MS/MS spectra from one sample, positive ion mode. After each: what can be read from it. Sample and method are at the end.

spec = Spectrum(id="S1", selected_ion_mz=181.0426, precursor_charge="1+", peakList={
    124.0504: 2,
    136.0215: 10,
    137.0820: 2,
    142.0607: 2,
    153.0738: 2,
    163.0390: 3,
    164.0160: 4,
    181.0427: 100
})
Likely formula C8H8N2OS ([M+H]+, ion C8H9N2OS+). (p = 0.93). RT = 2.2 min.
Peaks: 136.0215: C7H6NS+ (loss of CH3NO); 164.0160: C8H6NOS+ (loss of NH3); 181.0427: C8H9N2OS+ precursor

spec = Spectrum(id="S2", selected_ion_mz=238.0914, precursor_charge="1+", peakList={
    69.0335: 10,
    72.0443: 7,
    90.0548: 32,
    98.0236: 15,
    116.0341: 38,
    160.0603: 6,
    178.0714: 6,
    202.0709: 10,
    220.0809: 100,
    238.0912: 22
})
Likely formula C8H15NO7 ([M+H]+, ion C8H16NO7+). (p = 0.99). RT = 2.4 min.
Peaks: 69.0335: C4H5O+; 72.0443: C3H6NO+; 90.0548: C3H8NO2+; 98.0236: C4H4NO2+; 116.0341: C4H6NO3+; 160.0603: C6H10NO4+ (loss of C2H6O3); 178.0714: C6H12NO5+ (loss of C2H4O2); 202.0709: C8H12NO5+ (loss of 2 H2O); 220.0809: C8H14NO6+ (loss of H2O); 238.0912: C8H16NO7+ precursor

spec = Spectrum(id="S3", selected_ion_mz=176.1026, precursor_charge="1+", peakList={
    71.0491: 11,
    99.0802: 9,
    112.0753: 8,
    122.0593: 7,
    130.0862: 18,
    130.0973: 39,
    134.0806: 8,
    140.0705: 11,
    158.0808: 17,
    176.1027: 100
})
Likely formula C6H13N3O3 ([M+H]+, ion C6H14N3O3+). (p = 0.92). RT = 2.5 min.
Candidates for C6H13N3O3 [M+H]+, with the chance of each: 5-Guanidino-2-hydroxypentanoic acid, N=C(N)NCCCC(O)C(=O)O 0.18; not listed 0.82
Peaks: 71.0491: C4H7O+; 130.0973: C5H12N3O+ (loss of CH2O2); 134.0806: C5H12NO3+ (loss of CH2N2); 176.1027: C6H14N3O3+ precursor

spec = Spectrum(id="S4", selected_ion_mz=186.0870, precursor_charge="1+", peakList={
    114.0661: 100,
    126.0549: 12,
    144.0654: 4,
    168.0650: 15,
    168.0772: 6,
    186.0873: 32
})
Likely formula C7H11N3O3 ([M+H]+, ion C7H12N3O3+). (p = 0.86). RT = 2.6 min.
Peaks: 114.0661: C4H8N3O+ (loss of C3H4O2); 126.0549: C6H8NO2+ (loss of CH4N2O); 144.0654: C6H10NO3+ (loss of CH2N2); 168.0772: C7H10N3O2+ (loss of H2O); 186.0873: C7H12N3O3+ precursor

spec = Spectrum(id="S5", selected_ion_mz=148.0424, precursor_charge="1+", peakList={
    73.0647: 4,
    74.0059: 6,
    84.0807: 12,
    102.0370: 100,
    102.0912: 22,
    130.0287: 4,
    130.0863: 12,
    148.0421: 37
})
Likely formula C5H9NO2S ([M+H]+, ion C5H10NO2S+). Likely class: Carboxylic acids and derivatives. (p = 0.96). RT = 2.6 min.
Candidates for C5H9NO2S [M+H]+, with the chance of each: thiomorpholine-3-carboxylic acid, O=C(O)C1CSCCN1 0.07; 1,3-thiazinane-4-carboxylic acid, O=C(O)C1CCSCN1 0.04; not listed 0.89
Peaks: 73.0647: C4H9O+ (loss of CHNOS); 74.0059: C2H4NS+ (loss of C3H6O2); 84.0807: C5H10N+ (loss of O2S); 102.0370: C4H8NS+ (loss of CH2O2); 148.0421: C5H10NO2S+ precursor

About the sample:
Organism or sample type: Homo sapiens
Method: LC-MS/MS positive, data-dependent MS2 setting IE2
Treatment: omnivore diet
Material: stool
Extract: lyophilized
Project: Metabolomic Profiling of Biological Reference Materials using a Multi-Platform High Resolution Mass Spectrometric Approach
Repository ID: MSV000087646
